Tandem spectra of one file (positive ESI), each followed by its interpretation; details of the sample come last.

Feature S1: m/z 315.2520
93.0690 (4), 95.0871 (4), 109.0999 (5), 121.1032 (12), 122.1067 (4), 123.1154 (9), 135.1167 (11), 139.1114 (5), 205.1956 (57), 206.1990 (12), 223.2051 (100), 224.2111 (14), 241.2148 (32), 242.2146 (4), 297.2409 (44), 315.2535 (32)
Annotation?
Likely formula C18H34O4 ([M+H]+, ion C18H35O4+). Likely class: Glycerolipids. Elutes at 388 s.
Peaks:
  93.0690 = C7H9+
  109.0999 = C8H13+
  123.1154 = C9H15+
  135.1167 = C10H15+
  139.1114 = C9H15O+
  205.1956 = C15H25+
  223.2051 = C15H27O+
  241.2148 = C15H29O2+
  297.2409 = C18H33O3+
  315.2535 = C18H35O4+ (precursor)

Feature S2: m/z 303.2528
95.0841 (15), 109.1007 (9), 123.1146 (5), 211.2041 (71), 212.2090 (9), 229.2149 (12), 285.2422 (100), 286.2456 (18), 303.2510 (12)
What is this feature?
[M+H]+ of MG 14:0, C17H34O4; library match, given at the level the spectrum supports. Belongs to monoacylglycerol. Elutes at 393 s.
Peaks:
  95.0841 = C7H11+
  109.1007 = C8H13+
  211.2041 = C14H27O+
  229.2149 = C14H29O2+
  285.2422 = C17H33O3+
  303.2510 = C17H35O4+ (precursor)

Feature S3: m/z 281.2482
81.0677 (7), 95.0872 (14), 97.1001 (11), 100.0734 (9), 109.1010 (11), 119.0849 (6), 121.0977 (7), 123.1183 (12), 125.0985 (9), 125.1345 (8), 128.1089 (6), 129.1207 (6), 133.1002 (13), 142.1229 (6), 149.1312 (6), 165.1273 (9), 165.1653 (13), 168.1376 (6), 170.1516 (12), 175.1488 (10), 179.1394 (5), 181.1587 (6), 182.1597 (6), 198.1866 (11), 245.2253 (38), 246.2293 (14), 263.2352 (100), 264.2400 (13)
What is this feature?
Composition C18H33O2+; not identified further. Elutes at 407 s.
Peaks:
  97.1001 = C7H13+
  109.1010 = C8H13+
  119.0849 = C9H11+
  133.1002 = C10H13+
  149.1312 = C11H17+
  165.1273 = C11H17O+
  181.1587 = C12H21O+
  245.2253 = C18H29+
  263.2352 = C18H31O+

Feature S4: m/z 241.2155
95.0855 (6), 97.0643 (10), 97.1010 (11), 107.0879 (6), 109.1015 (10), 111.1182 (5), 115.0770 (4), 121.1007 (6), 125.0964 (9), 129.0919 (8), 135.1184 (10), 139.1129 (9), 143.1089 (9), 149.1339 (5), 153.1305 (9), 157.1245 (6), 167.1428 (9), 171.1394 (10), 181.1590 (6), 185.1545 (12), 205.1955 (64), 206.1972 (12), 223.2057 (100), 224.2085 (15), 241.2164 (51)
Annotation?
Likely formula C15H28O2 ([M+H]+, ion C15H29O2+). Elutes at 414 s.
Peaks:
  95.0855 = C7H11+
  97.0643 = C6H9O+
  97.1010 = C7H13+
  109.1015 = C8H13+
  121.1007 = C9H13+
  125.0964 = C8H13O+
  129.0919 = C7H13O2+
  139.1129 = C9H15O+
  167.1428 = C11H19O+
  181.1590 = C12H21O+
  185.1545 = C11H21O2+
  205.1955 = C15H25+
  223.2057 = C15H27O+
  241.2164 = C15H29O2+ (precursor)

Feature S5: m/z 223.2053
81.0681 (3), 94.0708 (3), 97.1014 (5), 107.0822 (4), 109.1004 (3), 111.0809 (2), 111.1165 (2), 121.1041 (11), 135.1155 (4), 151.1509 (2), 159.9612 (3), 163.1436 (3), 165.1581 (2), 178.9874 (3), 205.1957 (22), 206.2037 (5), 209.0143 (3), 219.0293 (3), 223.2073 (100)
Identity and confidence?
Composition C15H27O+; not identified further. Elutes at 414 s.
Peaks:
  97.1014 = C7H13+
  109.1004 = C8H13+
  111.0809 = C7H11O+
  111.1165 = C8H15+
  135.1155 = C10H15+
  205.1957 = C15H25+
  223.2073 = C15H27O+ (precursor)

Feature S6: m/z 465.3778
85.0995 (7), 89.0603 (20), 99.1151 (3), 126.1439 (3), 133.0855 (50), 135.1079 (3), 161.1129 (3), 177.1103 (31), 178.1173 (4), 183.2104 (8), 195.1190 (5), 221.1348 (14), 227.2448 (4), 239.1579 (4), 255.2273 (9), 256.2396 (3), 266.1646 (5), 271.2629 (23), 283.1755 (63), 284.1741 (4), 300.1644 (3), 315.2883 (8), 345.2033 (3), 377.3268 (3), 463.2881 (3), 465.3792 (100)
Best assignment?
Likely formula C25H52O7 ([M+H]+, ion C25H53O7+). Elutes at 423 s.
Structure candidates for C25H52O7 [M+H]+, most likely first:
  CCCCCCCCCCCCCOCCOCCOCCOCCOCCOCCO (0.34)
  CC(C)CCCCCCCCCCOCCOCCOCCOCCOCCOCCO (0.13)
  not listed (0.53)
Peaks:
  183.2104 = C13H27+
  271.2629 = C17H35O2+
  283.1755 = C12H27O7+
  315.2883 = C19H39O3+
  377.3268 = C21H45O5+
  465.3792 = C25H53O7+ (precursor)

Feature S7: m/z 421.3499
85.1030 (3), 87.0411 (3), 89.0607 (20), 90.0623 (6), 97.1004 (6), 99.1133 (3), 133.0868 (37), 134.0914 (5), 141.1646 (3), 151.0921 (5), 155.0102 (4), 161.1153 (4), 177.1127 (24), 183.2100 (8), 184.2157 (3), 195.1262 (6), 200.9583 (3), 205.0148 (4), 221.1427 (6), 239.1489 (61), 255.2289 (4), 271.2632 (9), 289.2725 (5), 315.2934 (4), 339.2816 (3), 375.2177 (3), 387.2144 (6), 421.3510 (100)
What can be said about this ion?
Composition C23H49O6+; not identified further. Possibly formed in the source. Elutes at 424 s.
Peaks:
  97.1004 = C7H13+
  141.1646 = C10H21+
  183.2100 = C13H27+
  239.1489 = C10H23O6+
  271.2632 = C17H35O2+
  289.2725 = C17H37O3+
  421.3510 = C23H49O6+ (precursor)

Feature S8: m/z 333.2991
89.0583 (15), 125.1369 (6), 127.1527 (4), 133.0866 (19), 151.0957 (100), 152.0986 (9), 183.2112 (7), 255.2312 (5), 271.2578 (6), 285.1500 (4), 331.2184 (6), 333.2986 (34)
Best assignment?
Likely formula C19H40O4 ([M+H]+, ion C19H41O4+). Elutes at 426 s.
Structure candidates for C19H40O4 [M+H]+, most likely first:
  2-[2-(2-tridecoxyethoxy)ethoxy]ethanol, CCCCCCCCCCCCCOCCOCCOCCO (0.44)
  2-[2-(2-tridecan-6-yloxyethoxy)ethoxy]ethanol, CCCCCCCC(CCCCC)OCCOCCOCCO (0.04)
  2-[2-(2-tridecan-2-yloxyethoxy)ethoxy]ethanol, CCCCCCCCCCCC(C)OCCOCCOCCO (0.03)
  not listed (0.49)
Peaks:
  151.0957 = C6H15O4+
  183.2112 = C13H27+
  255.2312 = C16H31O2+
  333.2986 = C19H41O4+ (precursor)

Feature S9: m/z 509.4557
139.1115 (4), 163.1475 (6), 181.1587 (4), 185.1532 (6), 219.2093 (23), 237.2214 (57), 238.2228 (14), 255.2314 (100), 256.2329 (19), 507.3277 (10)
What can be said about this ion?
Composition C32H61O4+; not identified further. Elutes at 433 s.
Peaks:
  139.1115 = C9H15O+
  163.1475 = C12H19+
  181.1587 = C12H21O+
  185.1532 = C11H21O2+
  219.2093 = C16H27+
  237.2214 = C16H29O+
  255.2314 = C16H31O2+

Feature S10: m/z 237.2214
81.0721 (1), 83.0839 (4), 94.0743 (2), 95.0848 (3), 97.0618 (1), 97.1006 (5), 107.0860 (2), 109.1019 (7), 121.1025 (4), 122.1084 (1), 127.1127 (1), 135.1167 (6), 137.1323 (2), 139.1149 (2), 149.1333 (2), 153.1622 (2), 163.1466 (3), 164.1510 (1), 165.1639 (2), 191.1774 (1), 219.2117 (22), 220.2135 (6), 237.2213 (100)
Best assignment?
Composition C16H29O+; not identified further. Elutes at 434 s.
Peaks:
  95.0848 = C7H11+
  97.1006 = C7H13+
  107.0860 = C8H11+
  109.1019 = C8H13+
  127.1127 = C8H15O+
  135.1167 = C10H15+
  137.1323 = C10H17+
  149.1333 = C11H17+
  163.1466 = C12H19+
  165.1639 = C12H21+
  219.2117 = C16H27+
  237.2213 = C16H29O+ (precursor)

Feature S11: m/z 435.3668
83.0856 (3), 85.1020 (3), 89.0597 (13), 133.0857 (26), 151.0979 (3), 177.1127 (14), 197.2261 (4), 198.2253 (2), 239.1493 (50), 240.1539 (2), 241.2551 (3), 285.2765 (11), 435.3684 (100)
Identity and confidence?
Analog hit: Laureth-5 | CCCCCCCCCCCCOCCOCCOCCOCCOCCO | [M+H]+ | delta +28.0313 | +C2H4. That gives C24H50O6 ([M+H]+). Probably C2H4 more (chain two carbons longer, or two methyls); the site is not known. The link is tentative. Elutes at 444 s.
Peaks:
  85.1020 = C6H13+
  197.2261 = C14H29+
  239.1493 = C10H23O6+
  435.3684 = C24H51O6+ (precursor)

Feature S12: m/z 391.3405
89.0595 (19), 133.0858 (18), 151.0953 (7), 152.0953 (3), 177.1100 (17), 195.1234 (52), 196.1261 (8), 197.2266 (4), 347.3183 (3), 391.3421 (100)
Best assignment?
Likely formula C22H46O5 ([M+H]+, ion C22H47O5+). Likely class: Organooxygen compounds. Elutes at 445 s.
Structure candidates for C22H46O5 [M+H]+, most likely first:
  2-[2-[2-(2-tetradecoxyethoxy)ethoxy]ethoxy]ethanol, CCCCCCCCCCCCCCOCCOCCOCCOCCO (0.58)
  not listed (0.42)
Peaks:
  151.0953 = C6H15O4+
  195.1234 = C8H19O5+
  197.2266 = C14H29+
  391.3421 = C22H47O5+ (precursor)

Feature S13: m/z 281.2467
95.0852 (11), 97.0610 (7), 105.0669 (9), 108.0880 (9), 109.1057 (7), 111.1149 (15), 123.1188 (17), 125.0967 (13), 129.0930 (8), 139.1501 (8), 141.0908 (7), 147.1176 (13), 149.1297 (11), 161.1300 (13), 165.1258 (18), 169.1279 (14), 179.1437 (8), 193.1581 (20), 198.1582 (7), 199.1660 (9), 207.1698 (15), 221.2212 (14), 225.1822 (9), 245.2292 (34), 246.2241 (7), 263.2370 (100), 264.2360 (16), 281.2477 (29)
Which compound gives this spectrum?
Composition C18H33O2+; not identified further. Elutes at 445 s.
Peaks:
  95.0852 = C7H11+
  125.0967 = C8H13O+
  141.0908 = C8H13O2+
  147.1176 = C11H15+
  165.1258 = C11H17O+
  179.1437 = C12H19O+
  193.1581 = C13H21O+
  263.2370 = C18H31O+
  281.2477 = C18H33O2+ (precursor)

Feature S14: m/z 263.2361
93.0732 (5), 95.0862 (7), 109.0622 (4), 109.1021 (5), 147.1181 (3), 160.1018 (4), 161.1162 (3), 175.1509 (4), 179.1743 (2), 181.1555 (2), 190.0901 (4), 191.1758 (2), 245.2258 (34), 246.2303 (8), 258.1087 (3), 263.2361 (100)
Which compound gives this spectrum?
Composition C18H31O+; not identified further. Elutes at 450 s.
Peaks:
  95.0862 = C7H11+
  109.1021 = C8H13+
  245.2258 = C18H29+
  263.2361 = C18H31O+ (precursor)

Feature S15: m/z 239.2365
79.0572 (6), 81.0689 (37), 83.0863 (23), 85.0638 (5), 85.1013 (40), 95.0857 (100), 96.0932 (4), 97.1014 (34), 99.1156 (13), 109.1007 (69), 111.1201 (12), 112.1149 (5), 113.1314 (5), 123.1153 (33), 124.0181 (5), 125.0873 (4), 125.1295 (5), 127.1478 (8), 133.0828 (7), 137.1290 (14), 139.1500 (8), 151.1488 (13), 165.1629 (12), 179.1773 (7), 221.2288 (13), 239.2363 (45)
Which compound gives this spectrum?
Composition C16H31O+; not identified further. Likely class: Fatty Acyls. Elutes at 460 s.
Peaks:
  81.0689 = C6H9+
  83.0863 = C6H11+
  85.0638 = C5H9O+
  85.1013 = C6H13+
  95.0857 = C7H11+
  97.1014 = C7H13+
  99.1156 = C7H15+
  109.1007 = C8H13+
  113.1314 = C8H17+
  123.1153 = C9H15+
  127.1478 = C9H19+
  151.1488 = C11H19+
  165.1629 = C12H21+
  239.2363 = C16H31O+ (precursor)

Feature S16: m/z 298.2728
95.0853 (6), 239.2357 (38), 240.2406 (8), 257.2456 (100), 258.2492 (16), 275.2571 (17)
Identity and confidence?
Composition C18H36NO2+; not identified further. Elutes at 460 s.
Peaks:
  95.0853 = C7H11+
  239.2357 = C16H31O+
  257.2456 = C16H33O2+

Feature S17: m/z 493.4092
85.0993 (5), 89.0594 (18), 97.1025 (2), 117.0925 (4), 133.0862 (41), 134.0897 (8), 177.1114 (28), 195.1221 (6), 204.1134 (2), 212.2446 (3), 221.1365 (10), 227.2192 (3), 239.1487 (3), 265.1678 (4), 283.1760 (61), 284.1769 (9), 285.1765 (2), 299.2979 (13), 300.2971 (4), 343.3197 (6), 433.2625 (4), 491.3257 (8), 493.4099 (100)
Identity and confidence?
Likely formula C27H56O7 ([M+H]+, ion C27H57O7+). Elutes at 463 s.
Structure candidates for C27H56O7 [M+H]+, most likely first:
  CCCCCCCCCCCCCCCOCCOCCOCCOCCOCCOCCO (0.45)
  CC(C)CCCC(C)CCCC(C)CCOCCOCCOCCOCCOCCOCCO (0.04)
  not listed (0.51)
Peaks:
  195.1221 = C8H19O5+
  239.1487 = C10H23O6+
  283.1760 = C12H27O7+
  343.3197 = C21H43O3+
  493.4099 = C27H57O7+ (precursor)

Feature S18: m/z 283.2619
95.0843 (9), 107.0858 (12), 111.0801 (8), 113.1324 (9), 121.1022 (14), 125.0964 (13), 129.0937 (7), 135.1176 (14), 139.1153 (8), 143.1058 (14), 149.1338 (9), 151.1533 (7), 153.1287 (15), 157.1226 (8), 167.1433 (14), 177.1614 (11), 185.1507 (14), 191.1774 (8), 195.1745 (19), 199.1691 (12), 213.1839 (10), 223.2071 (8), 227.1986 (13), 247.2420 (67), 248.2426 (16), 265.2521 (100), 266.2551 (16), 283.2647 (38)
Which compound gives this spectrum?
Composition C18H35O2+; not identified further. Elutes at 465 s.
Peaks:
  95.0843 = C7H11+
  107.0858 = C8H11+
  111.0801 = C7H11O+
  113.1324 = C8H17+
  121.1022 = C9H13+
  125.0964 = C8H13O+
  135.1176 = C10H15+
  143.1058 = C8H15O2+
  157.1226 = C9H17O2+
  167.1433 = C11H19O+
  195.1745 = C13H23O+
  199.1691 = C12H23O2+
  213.1839 = C13H25O2+
  223.2071 = C15H27O+
  227.1986 = C14H27O2+
  247.2420 = C18H31+
  265.2521 = C18H33O+
  283.2647 = C18H35O2+ (precursor)

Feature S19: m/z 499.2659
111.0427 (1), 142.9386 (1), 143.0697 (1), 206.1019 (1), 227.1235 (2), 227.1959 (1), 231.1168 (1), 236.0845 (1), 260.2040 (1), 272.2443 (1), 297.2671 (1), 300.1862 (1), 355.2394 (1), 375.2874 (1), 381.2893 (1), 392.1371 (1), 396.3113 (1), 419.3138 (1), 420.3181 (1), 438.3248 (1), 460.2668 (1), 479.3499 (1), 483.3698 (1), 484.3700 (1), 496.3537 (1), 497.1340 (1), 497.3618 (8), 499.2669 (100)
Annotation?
Unknown. Elutes at 471 s.

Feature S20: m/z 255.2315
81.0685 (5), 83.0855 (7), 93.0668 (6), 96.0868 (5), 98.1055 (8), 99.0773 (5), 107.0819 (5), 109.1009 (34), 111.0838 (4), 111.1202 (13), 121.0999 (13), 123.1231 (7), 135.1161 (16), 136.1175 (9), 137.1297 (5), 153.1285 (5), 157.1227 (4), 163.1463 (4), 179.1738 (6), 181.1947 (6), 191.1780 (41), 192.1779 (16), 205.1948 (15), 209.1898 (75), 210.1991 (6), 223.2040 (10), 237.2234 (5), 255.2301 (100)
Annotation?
Composition C16H31O2+; not identified further. Likely class: Fatty Acyls. Elutes at 472 s.
Peaks:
  81.0685 = C6H9+
  83.0855 = C6H11+
  109.1009 = C8H13+
  121.0999 = C9H13+
  135.1161 = C10H15+
  153.1285 = C10H17O+
  157.1227 = C9H17O2+
  181.1947 = C13H25+
  191.1780 = C14H23+
  205.1948 = C15H25+
  209.1898 = C14H25O+
  223.2040 = C15H27O+
  255.2301 = C16H31O2+ (precursor)

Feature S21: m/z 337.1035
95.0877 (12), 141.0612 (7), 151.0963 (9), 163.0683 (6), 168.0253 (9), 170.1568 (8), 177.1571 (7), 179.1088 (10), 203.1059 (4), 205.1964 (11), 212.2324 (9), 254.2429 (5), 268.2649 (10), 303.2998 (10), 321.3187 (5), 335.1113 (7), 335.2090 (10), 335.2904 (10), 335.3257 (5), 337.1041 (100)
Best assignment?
Unassigned. Elutes at 530 s.

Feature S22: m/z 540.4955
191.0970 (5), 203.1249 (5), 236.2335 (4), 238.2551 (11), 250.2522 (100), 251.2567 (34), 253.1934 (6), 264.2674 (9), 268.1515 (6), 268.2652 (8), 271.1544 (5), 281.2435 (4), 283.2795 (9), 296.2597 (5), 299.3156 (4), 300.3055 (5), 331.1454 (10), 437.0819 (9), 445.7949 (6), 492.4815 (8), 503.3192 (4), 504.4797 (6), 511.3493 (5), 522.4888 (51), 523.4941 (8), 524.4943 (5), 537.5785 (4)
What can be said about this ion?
Composition C33H66NO4+; not identified further. Elutes at 558 s.
Peaks:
  250.2522 = C17H32N+
  253.1934 = C19H25+
  264.2674 = C18H34N+
  268.2652 = C17H34NO+
  296.2597 = C18H34NO2+
  504.4797 = C33H62NO2+
  522.4888 = C33H64NO3+

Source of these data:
Source: Homo sapiens
Instrument: maXis
Preparation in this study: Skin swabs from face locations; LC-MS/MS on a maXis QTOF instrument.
Run details: treatment: Colgate facial cleanser; time: day 14, 84 hours after use; material: facial skin swab
Title: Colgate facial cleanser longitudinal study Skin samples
Keywords: Facial cleanser, skin, temporal
Repository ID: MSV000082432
